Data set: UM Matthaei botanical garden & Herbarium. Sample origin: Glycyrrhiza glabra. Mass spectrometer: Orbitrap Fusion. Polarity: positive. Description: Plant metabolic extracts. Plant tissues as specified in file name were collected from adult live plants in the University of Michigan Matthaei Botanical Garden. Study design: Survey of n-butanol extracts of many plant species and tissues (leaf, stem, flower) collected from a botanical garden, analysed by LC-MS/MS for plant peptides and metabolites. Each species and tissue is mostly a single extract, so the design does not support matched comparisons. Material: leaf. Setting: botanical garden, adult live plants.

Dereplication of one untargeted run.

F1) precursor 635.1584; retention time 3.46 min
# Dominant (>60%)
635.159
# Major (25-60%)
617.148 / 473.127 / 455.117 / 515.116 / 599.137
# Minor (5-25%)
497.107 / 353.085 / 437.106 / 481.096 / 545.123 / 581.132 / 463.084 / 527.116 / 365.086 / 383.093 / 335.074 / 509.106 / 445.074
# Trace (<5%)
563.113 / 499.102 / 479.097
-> Likely formula C27H32O16 ([M+Na]+, ion C27H32NaO16+). Confidence 0.99.
Peak assignments: 335.074: C14H16NaO8+; 353.085: C14H18NaO9+; 383.093: C24H15O5+; 445.074: C19H18NaO11+; 463.084: C19H20NaO12+; 479.097: C25H19O10+; 515.116: C23H24NaO12+; 527.116: C24H24NaO12+; 617.148: C27H30NaO15+ (H2O lost); 635.159: C27H32NaO16+ precursor
Candidates for C27H32O16 [M+Na]+, with the chance of each: O=C1CC(O)(c2ccc(O)cc2)Oc2c1c(O)c(C1OC(CO)C(O)C(O)C1O)c(O)c2C1OC(CO)C(O)C(O)C1O, p=8%; O=C(CC(=O)c1c(O)c(C2OC(CO)C(O)C(O)C2O)c(O)c(C2OC(CO)C(O)C(O)C2O)c1O)c1ccc(O)cc1, p=6%; other, p=86%

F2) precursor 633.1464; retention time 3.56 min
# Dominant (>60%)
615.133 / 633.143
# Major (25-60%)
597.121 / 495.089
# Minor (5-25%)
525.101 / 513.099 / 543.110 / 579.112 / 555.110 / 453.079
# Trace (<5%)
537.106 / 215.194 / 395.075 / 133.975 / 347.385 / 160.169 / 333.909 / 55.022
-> Luteolin 6-C-glucoside 8-C-arabinoside, O=c1cc(-c2ccc(O)c(O)c2)oc2c(C3OC(CO)C(O)C(O)C3O)c(O)c(C3OC(CO)C(O)C(O)C3O)c(O)c12 or a close isomer (C27H30O16, [M+Na]+). Confidence 0.90.
Peak assignments: 453.079: C21H18NaO10+; 495.089: C23H20NaO11+; 513.099: C23H22NaO12+; 537.106: C27H21O12+ (H9NaO4 lost); 543.110: C24H24NaO13+ (C3H6O3 lost); 555.110: C25H24NaO13+ (C2H6O3 lost); 615.133: C27H28NaO15+ (H2O lost); 633.143: C27H30NaO16+ precursor
Candidates for C27H30O16 [M+Na]+, with the chance of each: Luteolin 6-C-glucoside 8-C-arabinoside, O=c1cc(-c2ccc(O)c(O)c2)oc2c(C3OC(CO)C(O)C(O)C3O)c(O)c(C3OC(CO)C(O)C(O)C3O)c(O)c12, p=29%; other, p=71%

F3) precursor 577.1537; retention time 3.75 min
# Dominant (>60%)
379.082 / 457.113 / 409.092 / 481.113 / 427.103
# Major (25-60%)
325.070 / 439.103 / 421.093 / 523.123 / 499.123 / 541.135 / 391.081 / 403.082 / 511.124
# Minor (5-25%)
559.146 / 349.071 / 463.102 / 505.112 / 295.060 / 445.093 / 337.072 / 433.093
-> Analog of 5,7-dihydroxy-3-(4-hydroxyphenyl)-6,8-bis[3,4,5-trihydroxy-6-(hydroxymethyl)oxan-2-yl]chromen-4-one (O=c1c(-c2ccc(O)cc2)coc2c(C3OC(CO)C(O)C(O)C3O)c(O)c(C3OC(CO)C(O)C(O)C3O)c(O)c12); mass difference -18.0106, -H2O. 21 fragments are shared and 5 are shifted. That gives C27H29O14+. The link is tentative.
Peak assignments: 295.060: C17H11O5+; 325.070: C18H13O6+; 337.072: C19H13O6+; 349.071: C20H13O6+; 379.082: C21H15O7+; 409.092: C22H17O8+; 427.103: C22H19O9+; 439.103: C23H19O9+; 445.093: C25H17O8+; 457.113: C23H21O10+; 463.102: C25H19O9+; 481.113: C25H21O10+ (C2H8O4 lost); 499.123: C25H23O11+ (C2H6O3 lost); 505.112: C27H21O10+ (H8O4 lost); 511.124: C26H23O11+ (CH6O3 lost); 523.123: C27H23O11+ (3 H2O lost); 541.135: C27H25O12+ (2 H2O lost); 559.146: C27H27O13+ (H2O lost)

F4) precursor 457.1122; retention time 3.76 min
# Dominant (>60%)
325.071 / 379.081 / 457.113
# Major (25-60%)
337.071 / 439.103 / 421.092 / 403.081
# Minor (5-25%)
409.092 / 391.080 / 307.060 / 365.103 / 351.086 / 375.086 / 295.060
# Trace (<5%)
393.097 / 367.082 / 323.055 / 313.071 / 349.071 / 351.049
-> Ion formula C23H21O10+; adduct and structure open. May be an in-source fragment. Confidence 1.00.
Peak assignments: 295.060: C17H11O5+; 307.060: C18H11O5+; 325.071: C18H13O6+; 337.071: C19H13O6+; 351.086: C20H15O6+; 365.103: C21H17O6+ (C2H4O4 lost); 375.086: C22H15O6+ (CH6O4 lost); 379.081: C21H15O7+ (C2H6O3 lost); 391.080: C22H15O7+ (CH6O3 lost); 393.097: C22H17O7+ (CH2O2 + H2O lost); 403.081: C23H15O7+ (3 H2O lost); 409.092: C22H17O8+ (CH4O2 lost); 421.092: C23H17O8+ (2 H2O lost); 439.103: C23H19O9+ (H2O lost); 457.113: C23H21O10+ precursor

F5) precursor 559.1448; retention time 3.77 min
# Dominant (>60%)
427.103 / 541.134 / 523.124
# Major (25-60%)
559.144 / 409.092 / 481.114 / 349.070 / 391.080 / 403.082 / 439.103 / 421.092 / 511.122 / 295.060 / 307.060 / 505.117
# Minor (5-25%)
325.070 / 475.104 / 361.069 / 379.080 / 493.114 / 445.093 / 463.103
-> Ion formula C27H27O13+; adduct and structure open. Confidence 1.00. Co-elutes with F3, which gives this ion as a fragment: possibly formed in the source.
Peak assignments: 295.060: C17H11O5+; 307.060: C18H11O5+; 325.070: C18H13O6+; 349.070: C20H13O6+; 361.069: C21H13O6+; 379.080: C21H15O7+; 391.080: C22H15O7+; 409.092: C22H17O8+; 421.092: C23H17O8+; 427.103: C22H19O9+; 439.103: C23H19O9+; 445.093: C25H17O8+; 463.103: C25H19O9+ (C2H8O4 lost); 475.104: C26H19O9+ (CH8O4 lost); 481.114: C25H21O10+ (C2H6O3 lost); 493.114: C26H21O10+ (CH6O3 lost); 511.122: C26H23O11+ (CH4O2 lost); 523.124: C27H23O11+ (2 H2O lost); 541.134: C27H25O12+ (H2O lost); 559.144: C27H27O13+ precursor

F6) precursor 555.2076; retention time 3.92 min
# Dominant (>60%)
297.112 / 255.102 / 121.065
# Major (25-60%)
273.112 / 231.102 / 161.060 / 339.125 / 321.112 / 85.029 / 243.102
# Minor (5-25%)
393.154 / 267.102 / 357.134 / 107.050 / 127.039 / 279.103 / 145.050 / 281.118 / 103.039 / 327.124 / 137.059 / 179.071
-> Likely formula C26H34O13 ([M+H]+, ion C26H35O13+). Confidence 0.99.
Peak assignments: 85.029: C4H5O2+; 103.039: C4H7O3+; 107.050: C7H7O+; 121.065: C8H9O+; 127.039: C6H7O3+; 137.059: C8H9O2+; 145.050: C6H9O4+; 161.060: C10H9O2+; 179.071: C10H11O3+; 231.102: C14H15O3+; 243.102: C15H15O3+; 255.102: C16H15O3+; 267.102: C17H15O3+; 273.112: C16H17O4+; 279.103: C18H15O3+; 281.118: C18H17O3+; 297.112: C18H17O4+; 327.124: C19H19O5+; 357.134: C20H21O6+; 393.154: C20H25O8+

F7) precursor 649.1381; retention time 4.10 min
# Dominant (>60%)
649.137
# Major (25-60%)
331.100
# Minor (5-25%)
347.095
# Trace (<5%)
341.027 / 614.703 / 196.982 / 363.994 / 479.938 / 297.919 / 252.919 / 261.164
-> Ion formula C27H30NaO17+; adduct and structure open. Likely class: Flavonoids. Confidence 0.99.
Peak assignments: 261.164: C20H21+; 331.100: C12H20NaO9+; 341.027: C15H10NaO8+; 347.095: C12H20NaO10+; 649.137: C27H30NaO17+ precursor
Candidates for C27H30O17 [M+Na]+, with the chance of each: myricetin-3-rutinoside, CC1OC(OCC2OC(Oc3c(-c4cc(O)c(O)c(O)c4)oc4cc(O)cc(O)c4c3=O)C(O)C(O)C2O)C(O)C(O)C1O, p=20%; myricetin-O-hexosyl-deoxyhexoside, CC1OC(OC2C(Oc3c(-c4cc(O)c(O)c(O)c4)oc4cc(O)cc(O)c4c3=O)OC(CO)C(O)C2O)C(O)C(O)C1O, p=10%; CC1OC(OCC2OC(Oc3cc(O)c4c(=O)c(O)c(-c5cc(O)c(O)c(O)c5)oc4c3)C(O)C(O)C2O)C(O)C(O)C1O, p=9%; myricetin 3-O-[beta-glucosyl-(1->2)-rhamnoside], CC1OC(Oc2c(-c3cc(O)c(O)c(O)c3)oc3cc(O)cc(O)c3c2=O)C(OC2OC(CO)C(O)C(O)C2O)C(O)C1O, p=5%; CC1OC(Oc2cc(-c3oc4cc(O)cc(O)c4c(=O)c3O)cc(O)c2O)C(O)C(OC2OC(CO)C(O)C(O)C2O)C1O, p=4%; other, p=52%

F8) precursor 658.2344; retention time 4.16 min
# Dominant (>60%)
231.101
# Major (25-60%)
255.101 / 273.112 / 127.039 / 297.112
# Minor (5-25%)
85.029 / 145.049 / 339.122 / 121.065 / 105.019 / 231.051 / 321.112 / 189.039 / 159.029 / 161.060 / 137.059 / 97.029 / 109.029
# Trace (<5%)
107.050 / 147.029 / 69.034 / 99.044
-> Likely formula C29H36O16 ([M+NH4]+, ion C29H40NO16+). Likely class: Stilbenes. Confidence 0.98.
Peak assignments: 85.029: C4H5O2+; 97.029: C5H5O2+; 105.019: C3H5O4+; 109.029: C6H5O2+; 121.065: C8H9O+; 127.039: C6H7O3+; 137.059: C8H9O2+; 145.049: C6H9O4+; 159.029: C6H7O5+; 161.060: C10H9O2+; 189.039: C7H9O6+; 231.051: C9H11O7+; 231.101: C14H15O3+; 255.101: C16H15O3+; 273.112: C16H17O4+; 297.112: C18H17O4+; 321.112: C20H17O4+; 339.122: C20H19O5+

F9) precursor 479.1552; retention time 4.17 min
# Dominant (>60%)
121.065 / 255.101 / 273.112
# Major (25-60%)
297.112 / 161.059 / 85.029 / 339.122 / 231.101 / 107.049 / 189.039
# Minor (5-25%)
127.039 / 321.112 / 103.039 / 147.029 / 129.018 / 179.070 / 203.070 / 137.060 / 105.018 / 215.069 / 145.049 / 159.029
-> Likely formula C23H26O11 ([M+H]+, ion C23H27O11+). Likely class: Stilbenes. Confidence 1.00.
Peak assignments: 85.029: C4H5O2+; 103.039: C4H7O3+; 105.018: C3H5O4+; 107.049: C7H7O+; 121.065: C8H9O+; 127.039: C6H7O3+; 129.018: C5H5O4+; 137.060: C8H9O2+; 145.049: C6H9O4+; 147.029: C5H7O5+; 159.029: C6H7O5+; 161.059: C10H9O2+; 179.070: C10H11O3+; 189.039: C7H9O6+; 203.070: C12H11O3+; 215.069: C13H11O3+; 231.101: C14H15O3+; 255.101: C16H15O3+; 273.112: C16H17O4+; 297.112: C18H17O4+; 321.112: C20H17O4+; 339.122: C20H19O5+

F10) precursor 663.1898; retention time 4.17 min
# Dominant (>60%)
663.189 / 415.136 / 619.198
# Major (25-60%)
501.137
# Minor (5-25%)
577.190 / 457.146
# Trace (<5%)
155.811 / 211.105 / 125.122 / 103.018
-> Likely formula C29H36O16 ([M+Na]+, ion C29H36NaO16+). Confidence 0.93.
Peak assignments: 415.136: C20H24NaO8+; 457.146: C22H26NaO9+; 501.137: C23H26NaO11+; 577.190: C26H34NaO13+ (C3H2O3 lost); 619.198: C28H36NaO14+ (CO2 lost); 663.189: C29H36NaO16+ precursor
Candidates for C29H36O16 [M+Na]+, with the chance of each: O=C(O)CC(=O)OCC1OC(Oc2cc(O)cc(CCc3ccc(OC4OC(CO)C(O)C(O)C4O)cc3)c2)C(O)C(O)C1O (in silico), p=5%; O=C(O)CC(=O)OCC1OC(Oc2cc(CCc3ccc(O)cc3)cc(OC3OC(CO)C(O)C(O)C3O)c2)C(O)C(O)C1O (in silico), p=5%; other, p=90%

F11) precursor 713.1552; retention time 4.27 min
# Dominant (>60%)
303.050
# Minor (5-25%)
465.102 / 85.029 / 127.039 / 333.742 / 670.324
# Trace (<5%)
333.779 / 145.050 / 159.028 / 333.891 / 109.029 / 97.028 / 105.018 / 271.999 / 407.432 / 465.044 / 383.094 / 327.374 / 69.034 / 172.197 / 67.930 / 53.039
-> Likely formula C30H32O20 ([M+H]+, ion C30H33O20+). Likely class: Flavonoids. Confidence 0.96.
Peak assignments: 85.029: C4H5O2+; 127.039: C6H7O3+; 145.050: C6H9O4+; 303.050: C15H11O7+; 465.102: C21H21O12+
Candidates for C30H32O20 [M+H]+, with the chance of each: O=C(O)CC(=O)OCC1OC(Oc2c(-c3ccc(OC4OC(CO)C(O)C(O)C4O)c(O)c3)oc3cc(O)cc(O)c3c2=O)C(O)C(O)C1O, p=13%; O=C(O)CC(=O)OCC1OC(OCC2OC(Oc3c(-c4ccc(O)c(O)c4)oc4cc(O)cc(O)c4c3=O)C(O)C(O)C2O)C(O)C(O)C1O (in silico), p=11%; O=C(O)CC(=O)OCC1OC(Oc2c(-c3ccc(O)c(OC4OC(CO)C(O)C(O)C4O)c3)oc3cc(O)cc(O)c3c2=O)C(O)C(O)C1O (in silico), p=3%; other, p=73%

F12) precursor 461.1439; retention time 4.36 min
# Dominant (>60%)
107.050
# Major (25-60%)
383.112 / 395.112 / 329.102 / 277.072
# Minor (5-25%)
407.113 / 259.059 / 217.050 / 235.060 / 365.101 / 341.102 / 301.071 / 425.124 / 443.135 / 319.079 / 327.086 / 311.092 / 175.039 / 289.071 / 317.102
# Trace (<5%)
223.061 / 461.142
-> Ion formula C23H25O10+; adduct and structure open. Confidence 1.00.
Peak assignments: 107.050: C7H7O+; 175.039: C10H7O3+; 217.050: C12H9O4+; 223.061: C11H11O5+; 235.060: C12H11O5+; 259.059: C14H11O5+; 277.072: C14H13O6+; 289.071: C15H13O6+; 301.071: C16H13O6+; 311.092: C18H15O5+; 317.102: C17H17O6+; 327.086: C18H15O6+; 329.102: C18H17O6+; 341.102: C19H17O6+; 365.101: C21H17O6+ (C2H8O4 lost); 383.112: C21H19O7+ (C2H6O3 lost); 395.112: C22H19O7+ (CH6O3 lost); 407.113: C23H19O7+ (3 H2O lost); 425.124: C23H21O8+ (2 H2O lost); 443.135: C23H23O9+ (H2O lost); 461.142: C23H25O10+ precursor

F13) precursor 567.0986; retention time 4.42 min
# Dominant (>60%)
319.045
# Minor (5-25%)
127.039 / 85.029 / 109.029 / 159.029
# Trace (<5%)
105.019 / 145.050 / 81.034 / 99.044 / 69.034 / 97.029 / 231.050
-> Likely formula C24H22O16 ([M+H]+, ion C24H23O16+). Likely class: Flavonoids. Confidence 0.99.
Peak assignments: 85.029: C4H5O2+; 109.029: C6H5O2+; 127.039: C6H7O3+; 159.029: C6H7O5+; 319.045: C15H11O8+
Candidates for C24H22O16 [M+H]+, with the chance of each: O=C(O)CC(=O)OCC1OC(Oc2c(-c3ccc(O)c(O)c3)oc3c(O)c(O)cc(O)c3c2=O)C(O)C(O)C1O (in silico), p=5%; O=C(O)CC(=O)OCC1OC(Oc2c(-c3ccc(O)c(O)c3)oc3cc(O)c(O)c(O)c3c2=O)C(O)C(O)C1O (in silico), p=5%; other, p=90%

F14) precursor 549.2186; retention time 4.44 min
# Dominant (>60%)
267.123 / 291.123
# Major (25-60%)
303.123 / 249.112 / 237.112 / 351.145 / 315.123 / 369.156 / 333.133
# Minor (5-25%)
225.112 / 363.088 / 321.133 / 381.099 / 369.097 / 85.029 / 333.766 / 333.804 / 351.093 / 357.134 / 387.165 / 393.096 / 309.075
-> Likely formula C24H36O14 ([M+H]+, ion C24H37O14+). Likely class: Organooxygen compounds. Confidence 0.96.
Peak assignments: 85.029: C4H5O2+; 225.112: C12H17O4+; 237.112: C13H17O4+; 249.112: C14H17O4+; 267.123: C14H19O5+; 291.123: C16H19O5+; 321.133: C17H21O6+; 351.093: C13H19O11+; 351.145: C18H23O7+; 369.156: C18H25O8+; 387.165: C18H27O9+

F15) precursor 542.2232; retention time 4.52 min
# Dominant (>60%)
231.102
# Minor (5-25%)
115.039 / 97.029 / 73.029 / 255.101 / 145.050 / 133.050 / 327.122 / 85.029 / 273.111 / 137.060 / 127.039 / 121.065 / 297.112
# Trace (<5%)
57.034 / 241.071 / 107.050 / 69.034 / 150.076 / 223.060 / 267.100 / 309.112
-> Likely formula C25H32O12 ([M+NH4]+, ion C25H36NO12+). Likely class: Stilbenes. Confidence 1.00.
Peak assignments: 73.029: C3H5O2+; 85.029: C4H5O2+; 97.029: C5H5O2+; 115.039: C5H7O3+; 121.065: C8H9O+; 127.039: C6H7O3+; 133.050: C5H9O4+; 137.060: C8H9O2+; 145.050: C6H9O4+; 231.102: C14H15O3+; 255.101: C16H15O3+; 273.111: C16H17O4+; 297.112: C18H17O4+

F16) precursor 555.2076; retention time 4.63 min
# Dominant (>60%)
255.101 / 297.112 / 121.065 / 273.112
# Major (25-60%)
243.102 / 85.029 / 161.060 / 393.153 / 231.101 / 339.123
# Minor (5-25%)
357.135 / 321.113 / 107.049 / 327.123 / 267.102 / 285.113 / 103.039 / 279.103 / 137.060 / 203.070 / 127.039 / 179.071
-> Likely formula C26H34O13 ([M+H]+, ion C26H35O13+). Likely class: Stilbenes. Confidence 0.99.
Peak assignments: 85.029: C4H5O2+; 103.039: C4H7O3+; 107.049: C7H7O+; 121.065: C8H9O+; 127.039: C6H7O3+; 137.060: C8H9O2+; 161.060: C10H9O2+; 179.071: C10H11O3+; 203.070: C12H11O3+; 231.101: C14H15O3+; 243.102: C15H15O3+; 255.101: C16H15O3+; 267.102: C17H15O3+; 273.112: C16H17O4+; 279.103: C18H15O3+; 285.113: C17H17O4+; 297.112: C18H17O4+; 327.123: C19H19O5+; 357.135: C20H21O6+

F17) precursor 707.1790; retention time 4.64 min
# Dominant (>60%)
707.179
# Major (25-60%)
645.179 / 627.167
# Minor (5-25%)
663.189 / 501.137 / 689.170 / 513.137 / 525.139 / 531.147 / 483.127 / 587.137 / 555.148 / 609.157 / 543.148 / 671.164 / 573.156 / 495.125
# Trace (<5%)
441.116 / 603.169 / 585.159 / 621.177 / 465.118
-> Likely formula C30H36O18 ([M+Na]+, ion C30H36NaO18+). Confidence 0.97.
Peak assignments: 441.116: C21H22NaO9+; 465.118: C23H22NaO9+; 495.125: C24H24NaO10+; 531.147: C24H28NaO12+; 573.156: C26H30NaO13+; 621.177: C27H34NaO15+ (C3H2O3 lost); 627.167: C29H32NaO14+ (CH4O4 lost); 645.179: C29H34NaO15+ (CH2O3 lost); 663.189: C29H36NaO16+ (CO2 lost); 689.170: C30H34NaO17+ (H2O lost); 707.179: C30H36NaO18+ precursor

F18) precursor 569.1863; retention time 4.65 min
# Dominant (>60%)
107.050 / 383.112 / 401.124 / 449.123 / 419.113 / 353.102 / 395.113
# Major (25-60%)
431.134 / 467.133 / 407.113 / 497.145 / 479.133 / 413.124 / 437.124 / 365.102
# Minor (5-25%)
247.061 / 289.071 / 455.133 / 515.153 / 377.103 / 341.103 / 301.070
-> Likely formula C26H32O14 ([M+H]+, ion C26H33O14+). Confidence 0.98.
Peak assignments: 107.050: C7H7O+; 247.061: C13H11O5+; 289.071: C15H13O6+; 301.070: C16H13O6+; 341.103: C19H17O6+; 401.124: C21H21O8+; 407.113: C23H19O7+; 419.113: C24H19O7+; 431.134: C22H23O9+; 437.124: C24H21O8+; 449.123: C25H21O8+; 455.133: C24H23O9+; 467.133: C25H23O9+; 479.133: C26H23O9+ (H10O5 lost); 497.145: C26H25O10+ (H8O4 lost)

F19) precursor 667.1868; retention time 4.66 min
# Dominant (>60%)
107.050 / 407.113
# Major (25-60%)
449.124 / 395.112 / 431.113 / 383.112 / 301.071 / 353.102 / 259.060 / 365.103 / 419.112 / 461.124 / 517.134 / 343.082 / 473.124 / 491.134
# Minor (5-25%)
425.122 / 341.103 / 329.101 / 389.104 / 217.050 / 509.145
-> Likely formula C30H34O17 ([M+H]+, ion C30H35O17+). Confidence 0.92.
Peak assignments: 107.050: C7H7O+; 217.050: C12H9O4+; 259.060: C14H11O5+; 301.071: C16H13O6+; 329.101: C18H17O6+; 341.103: C19H17O6+; 343.082: C18H15O7+; 353.102: C20H17O6+; 365.103: C21H17O6+; 383.112: C21H19O7+; 395.112: C22H19O7+; 407.113: C23H19O7+; 425.122: C23H21O8+; 473.124: C27H21O8+; 491.134: C27H23O9+; 509.145: C27H25O10+; 517.134: C25H25O12+

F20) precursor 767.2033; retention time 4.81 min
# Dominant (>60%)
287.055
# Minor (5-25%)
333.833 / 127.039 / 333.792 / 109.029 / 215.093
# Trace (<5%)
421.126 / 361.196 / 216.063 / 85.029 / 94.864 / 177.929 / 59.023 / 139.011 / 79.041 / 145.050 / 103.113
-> Ion formula C34H39O20+; adduct and structure open. Likely class: Flavonoids. Confidence 0.95.
Peak assignments: 85.029: C4H5O2+; 109.029: C6H5O2+; 127.039: C6H7O3+; 215.093: C10H15O5+; 287.055: C15H11O6+; 361.196: C28H25+

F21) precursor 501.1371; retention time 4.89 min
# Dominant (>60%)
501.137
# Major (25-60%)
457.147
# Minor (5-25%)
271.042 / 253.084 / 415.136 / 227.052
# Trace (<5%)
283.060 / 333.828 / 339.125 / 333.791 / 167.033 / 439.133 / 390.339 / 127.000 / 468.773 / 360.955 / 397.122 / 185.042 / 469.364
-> Likely formula C23H26O11 ([M+Na]+, ion C23H26NaO11+). Confidence 0.97.
Peak assignments: 227.052: C8H12NaO6+; 253.084: C14H14NaO3+; 271.042: C9H12NaO8+; 283.060: C16H11O5+; 415.136: C20H24NaO8+ (C3H2O3 lost); 457.147: C22H26NaO9+ (CO2 lost); 501.137: C23H26NaO11+ precursor

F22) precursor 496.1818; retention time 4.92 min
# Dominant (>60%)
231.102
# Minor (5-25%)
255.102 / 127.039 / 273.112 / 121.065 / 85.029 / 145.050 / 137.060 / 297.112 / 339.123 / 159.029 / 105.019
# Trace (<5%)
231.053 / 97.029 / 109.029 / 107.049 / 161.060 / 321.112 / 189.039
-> Likely formula C23H26O11 ([M+NH4]+, ion C23H30NO11+). Likely class: Stilbenes. Confidence 0.99.
Peak assignments: 85.029: C4H5O2+; 105.019: C3H5O4+; 121.065: C8H9O+; 127.039: C6H7O3+; 137.060: C8H9O2+; 145.050: C6H9O4+; 159.029: C6H7O5+; 231.102: C14H15O3+; 255.102: C16H15O3+; 273.112: C16H17O4+; 297.112: C18H17O4+; 339.123: C20H19O5+
Candidates for C23H26O11 [M+NH4]+, with the chance of each: O=C(O)CC(=O)OCC1OC(Oc2cc(O)cc(CCc3ccc(O)cc3)c2)C(O)C(O)C1O (in silico), p=16%; other, p=84%

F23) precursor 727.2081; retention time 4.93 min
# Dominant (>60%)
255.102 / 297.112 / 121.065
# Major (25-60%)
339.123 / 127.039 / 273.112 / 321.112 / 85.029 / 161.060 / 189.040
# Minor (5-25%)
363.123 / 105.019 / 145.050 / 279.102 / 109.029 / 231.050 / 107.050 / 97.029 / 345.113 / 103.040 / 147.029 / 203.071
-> Tentative composition C32H39O19+. Confidence 0.59.
Peak assignments: 85.029: C4H5O2+; 97.029: C5H5O2+; 103.040: C4H7O3+; 105.019: C3H5O4+; 107.050: C7H7O+; 109.029: C6H5O2+; 121.065: C8H9O+; 127.039: C6H7O3+; 145.050: C6H9O4+; 147.029: C5H7O5+; 161.060: C10H9O2+; 189.040: C7H9O6+; 203.071: C12H11O3+; 231.050: C9H11O7+; 255.102: C16H15O3+; 273.112: C16H17O4+; 279.102: C18H15O3+; 297.112: C18H17O4+; 321.112: C20H17O4+; 339.123: C20H19O5+; 345.113: C22H17O4+; 363.123: C22H19O5+

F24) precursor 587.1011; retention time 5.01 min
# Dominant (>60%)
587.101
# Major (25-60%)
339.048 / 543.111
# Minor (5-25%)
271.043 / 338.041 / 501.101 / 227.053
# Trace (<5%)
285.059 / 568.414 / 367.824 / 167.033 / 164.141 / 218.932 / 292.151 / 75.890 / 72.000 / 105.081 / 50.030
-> Likely formula C25H24O15 ([M+Na]+, ion C25H24NaO15+). Confidence 0.99.
Peak assignments: 167.033: C6H8NaO4+; 227.053: C8H12NaO6+; 271.043: C9H12NaO8+; 285.059: C10H14NaO8+; 339.048: C16H12NaO7+; 501.101: C22H22NaO12+ (C3H2O3 lost); 543.111: C24H24NaO13+ (CO2 lost); 587.101: C25H24NaO15+ precursor
Candidates for C25H24O15 [M+Na]+, with the chance of each: Isorhamnetin 3-(6''-malonylglucoside), COc1cc(-c2oc3cc(O)cc(O)c3c(=O)c2OC2OC(COC(=O)CC(=O)O)C(O)C(O)C2O)ccc1O, p=23%; COc1cc(O)c2c(=O)c(OC3OC(COC(=O)CC(=O)O)C(O)C(O)C3O)c(-c3ccc(O)c(O)c3)oc2c1 (in silico), p=9%; COc1ccc(-c2oc3cc(O)cc(O)c3c(=O)c2OC2OC(COC(=O)CC(=O)O)C(O)C(O)C2O)cc1O (in silico), p=3%; other, p=65%

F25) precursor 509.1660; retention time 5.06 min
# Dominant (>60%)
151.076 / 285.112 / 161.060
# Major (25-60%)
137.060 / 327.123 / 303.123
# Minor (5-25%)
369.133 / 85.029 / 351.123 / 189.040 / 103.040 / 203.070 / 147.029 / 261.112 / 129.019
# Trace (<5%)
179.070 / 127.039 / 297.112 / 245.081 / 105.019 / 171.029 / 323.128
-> Likely formula C24H28O12 ([M+H]+, ion C24H29O12+). Likely class: Stilbenes. Confidence 0.96.
Peak assignments: 85.029: C4H5O2+; 103.040: C4H7O3+; 127.039: C6H7O3+; 129.019: C5H5O4+; 137.060: C8H9O2+; 147.029: C5H7O5+; 151.076: C9H11O2+; 161.060: C10H9O2+; 179.070: C10H11O3+; 189.040: C7H9O6+; 203.070: C12H11O3+; 245.081: C14H13O4+; 261.112: C15H17O4+; 285.112: C17H17O4+; 297.112: C18H17O4+; 303.123: C17H19O5+; 327.123: C19H19O5+; 351.123: C21H19O5+; 369.133: C21H21O6+
